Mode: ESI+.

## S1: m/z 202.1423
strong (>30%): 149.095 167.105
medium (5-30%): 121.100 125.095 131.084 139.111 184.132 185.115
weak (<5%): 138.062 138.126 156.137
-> Ion C10H20NO3+, likely [M+NH4]+ of C10H16O3; structure open. Likely class: Lactones. Estimated probability 0.95. RT 247 s.
Possible structures for C10H16O3 [M+NH4]+ (probability): 0.17 CC(=O)CCCCC1CCC(=O)O1 (in silico); 0.03 CC(=O)CCC1CC(=O)OC1(C)C; 0.03 6,6-dimethyl-5-(2-oxopropyl)oxan-2-one, CC(=O)CC1CCC(=O)OC1(C)C; 0.77 not listed

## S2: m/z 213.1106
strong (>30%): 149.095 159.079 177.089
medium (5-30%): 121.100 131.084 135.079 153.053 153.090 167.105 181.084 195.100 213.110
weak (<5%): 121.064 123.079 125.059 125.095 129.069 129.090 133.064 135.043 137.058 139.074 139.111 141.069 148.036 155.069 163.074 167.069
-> Ion C11H17O4+, likely [M+H]+ of C11H16O4; structure open. Estimated probability 0.98. RT 230 s.

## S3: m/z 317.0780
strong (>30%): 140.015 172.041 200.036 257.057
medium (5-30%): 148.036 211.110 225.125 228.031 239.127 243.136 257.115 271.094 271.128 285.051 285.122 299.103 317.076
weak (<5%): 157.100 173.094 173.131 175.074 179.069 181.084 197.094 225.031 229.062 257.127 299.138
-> Ion C12H17N2O6S+, likely [M+H]+ of C12H16N2O6S; structure open. Likely class: Carboxylic acids and derivatives. Estimated probability 0.93. RT 218 s.
Possible structures for C12H16N2O6S [M+H]+ (probability): 0.11 COC(=O)CNC(=O)C1CSC2(C(=O)OC)CCC(=O)N12 (in silico); 0.89 not listed

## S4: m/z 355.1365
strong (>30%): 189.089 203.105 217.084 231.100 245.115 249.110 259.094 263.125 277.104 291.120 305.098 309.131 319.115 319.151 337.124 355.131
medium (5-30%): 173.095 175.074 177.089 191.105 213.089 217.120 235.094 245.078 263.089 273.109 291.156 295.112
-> Ion C17H23O8+, likely [M+H]+ of C17H22O8; structure open. Estimated probability 0.97. RT 242 s.

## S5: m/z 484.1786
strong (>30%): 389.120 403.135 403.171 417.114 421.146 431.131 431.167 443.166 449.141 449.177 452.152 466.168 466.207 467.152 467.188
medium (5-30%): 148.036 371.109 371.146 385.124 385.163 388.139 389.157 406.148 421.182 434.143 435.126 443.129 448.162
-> The ion is C22H30NO11+. Estimated probability 0.97. RT 244 s.

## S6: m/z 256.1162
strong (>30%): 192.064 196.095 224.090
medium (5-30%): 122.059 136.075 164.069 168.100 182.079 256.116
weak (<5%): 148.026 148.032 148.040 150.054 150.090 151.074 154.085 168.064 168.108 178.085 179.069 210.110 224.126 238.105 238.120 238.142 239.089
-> Ion C12H18NO5+, likely [M+H]+ of C12H17NO5; structure open. Estimated probability 0.94. RT 236 s.
Possible structures for C12H17NO5 [M+H]+ (probability): 0.08 COC(=O)CCC1(C)C=C(CC(=O)OC)NC1=O; 0.06 COC(=O)C=C1CNC(=O)C1(C)CCC(=O)OC; 0.04 COC(=O)CCC1C(=O)NC2(C)OC(=O)CC12C; 0.82 not listed

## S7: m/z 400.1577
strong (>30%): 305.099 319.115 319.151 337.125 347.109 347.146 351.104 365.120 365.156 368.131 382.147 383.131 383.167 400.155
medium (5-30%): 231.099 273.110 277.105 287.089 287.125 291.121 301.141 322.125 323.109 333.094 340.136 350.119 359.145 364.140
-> The ion is C18H26NO9+. Estimated probability 1.00. RT 226 s.

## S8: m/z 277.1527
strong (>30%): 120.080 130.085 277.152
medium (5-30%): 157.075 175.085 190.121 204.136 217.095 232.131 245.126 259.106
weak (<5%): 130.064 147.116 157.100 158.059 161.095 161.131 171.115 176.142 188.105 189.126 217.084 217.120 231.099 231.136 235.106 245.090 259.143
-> Best ion formula, uncertain: C15H21N2O3+. Estimated probability 0.76. RT 215 s.

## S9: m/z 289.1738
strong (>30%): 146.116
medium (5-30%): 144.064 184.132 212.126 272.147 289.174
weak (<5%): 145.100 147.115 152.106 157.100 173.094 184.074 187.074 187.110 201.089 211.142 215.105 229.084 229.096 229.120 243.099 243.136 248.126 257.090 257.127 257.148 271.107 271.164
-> Ion C13H25N2O5+, likely [M+H]+ of C13H24N2O5; structure open. Likely class: Carboxylic acids and derivatives. Estimated probability 0.98. RT 212 s.
Possible structures for C13H24N2O5 [M+H]+ (probability): 0.12 COC(=O)C(N)CCC(=O)NC(CC(C)C)C(=O)OC (in silico); 0.88 not listed

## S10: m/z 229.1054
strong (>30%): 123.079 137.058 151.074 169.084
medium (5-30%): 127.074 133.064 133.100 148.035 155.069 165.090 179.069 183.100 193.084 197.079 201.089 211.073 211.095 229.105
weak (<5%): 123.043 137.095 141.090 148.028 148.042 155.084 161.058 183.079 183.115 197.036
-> Ion C11H17O5+, likely [M+H]+ of C11H16O5; structure open. Estimated probability 0.94. RT 222 s.

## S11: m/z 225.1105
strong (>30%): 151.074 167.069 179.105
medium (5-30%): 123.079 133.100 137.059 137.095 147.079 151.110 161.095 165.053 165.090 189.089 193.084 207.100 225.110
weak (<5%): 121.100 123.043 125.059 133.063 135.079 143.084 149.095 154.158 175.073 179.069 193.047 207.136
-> Ion C12H17O4+, likely [M+H]+ of C12H16O4; structure open. Estimated probability 0.88. RT 231 s.

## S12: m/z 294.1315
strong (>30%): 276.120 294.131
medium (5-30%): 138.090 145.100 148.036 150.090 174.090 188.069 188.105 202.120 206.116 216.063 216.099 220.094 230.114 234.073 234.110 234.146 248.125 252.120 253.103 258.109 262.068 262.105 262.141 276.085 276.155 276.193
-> The ion is C15H20NO5+. Estimated probability 0.99. RT 245 s.

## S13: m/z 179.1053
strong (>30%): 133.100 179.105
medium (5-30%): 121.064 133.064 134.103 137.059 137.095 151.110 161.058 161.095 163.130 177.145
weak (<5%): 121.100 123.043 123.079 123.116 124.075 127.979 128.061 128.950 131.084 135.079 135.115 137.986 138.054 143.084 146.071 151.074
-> The ion is C11H15O2+. Estimated probability 1.00. RT 249 s.

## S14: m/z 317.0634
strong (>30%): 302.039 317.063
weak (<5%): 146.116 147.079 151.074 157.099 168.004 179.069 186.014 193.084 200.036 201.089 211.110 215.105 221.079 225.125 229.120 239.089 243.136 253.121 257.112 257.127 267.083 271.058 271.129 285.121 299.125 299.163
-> The ion is C16H13O7+. Likely class: Flavonoids. Estimated probability 1.00. RT 228 s.

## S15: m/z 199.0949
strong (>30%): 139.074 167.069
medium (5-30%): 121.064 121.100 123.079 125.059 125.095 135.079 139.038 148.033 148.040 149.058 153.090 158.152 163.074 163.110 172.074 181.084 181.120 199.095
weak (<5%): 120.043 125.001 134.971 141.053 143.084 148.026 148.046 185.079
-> Ion C10H15O4+, likely [M+H]+ of C10H14O4; structure open. Estimated probability 0.86. RT 240 s.

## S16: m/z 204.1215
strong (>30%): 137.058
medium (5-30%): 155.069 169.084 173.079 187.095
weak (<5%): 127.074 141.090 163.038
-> The ion is C9H18NO4+. Estimated probability 1.00. RT 236 s.

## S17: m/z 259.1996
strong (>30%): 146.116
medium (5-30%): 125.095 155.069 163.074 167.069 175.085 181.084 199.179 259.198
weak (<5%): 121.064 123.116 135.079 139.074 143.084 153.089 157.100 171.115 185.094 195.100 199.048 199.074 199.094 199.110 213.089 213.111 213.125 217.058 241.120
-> Ion C13H27N2O3+, likely [M+H]+ of C13H26N2O3; structure open. Likely class: Carboxylic acids and derivatives. Estimated probability 0.98. RT 245 s.

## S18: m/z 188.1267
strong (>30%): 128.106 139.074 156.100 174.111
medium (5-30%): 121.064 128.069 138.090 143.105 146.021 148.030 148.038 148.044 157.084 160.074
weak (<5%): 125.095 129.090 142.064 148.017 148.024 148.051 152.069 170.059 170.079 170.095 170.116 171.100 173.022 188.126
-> Ion C9H18NO3+, likely [M+H]+ of C9H17NO3; structure open. Estimated probability 0.85. RT 231 s.

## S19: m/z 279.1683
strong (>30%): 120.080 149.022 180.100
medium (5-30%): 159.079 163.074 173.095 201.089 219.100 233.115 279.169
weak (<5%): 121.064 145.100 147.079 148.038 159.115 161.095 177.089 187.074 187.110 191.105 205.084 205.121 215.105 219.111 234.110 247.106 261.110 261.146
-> Ion C15H23N2O3+, likely [M+H]+ of C15H22N2O3; structure open. Likely class: Carboxylic acids and derivatives. Estimated probability 0.98. RT 234 s.

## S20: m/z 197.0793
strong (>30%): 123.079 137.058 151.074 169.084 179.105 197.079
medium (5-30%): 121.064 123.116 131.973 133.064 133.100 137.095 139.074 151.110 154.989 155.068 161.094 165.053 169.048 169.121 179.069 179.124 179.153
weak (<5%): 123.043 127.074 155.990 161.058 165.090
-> The ion is C10H13O4+. Estimated probability 1.00. RT 222 s.

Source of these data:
Listed for the study as a whole: Synechococcus, environmental samples
Instrument: Orbitrap Fusion
Preparation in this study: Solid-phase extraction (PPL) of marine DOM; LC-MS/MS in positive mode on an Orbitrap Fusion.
Sample metadata: method: positive mode MS2, Orbitrap Fusion; material: algal extract diluted in marine DOM
Title: DOM Interlab-LCMS 2021 - lab20
Keywords: DOM, Inter-Lab study
Accession: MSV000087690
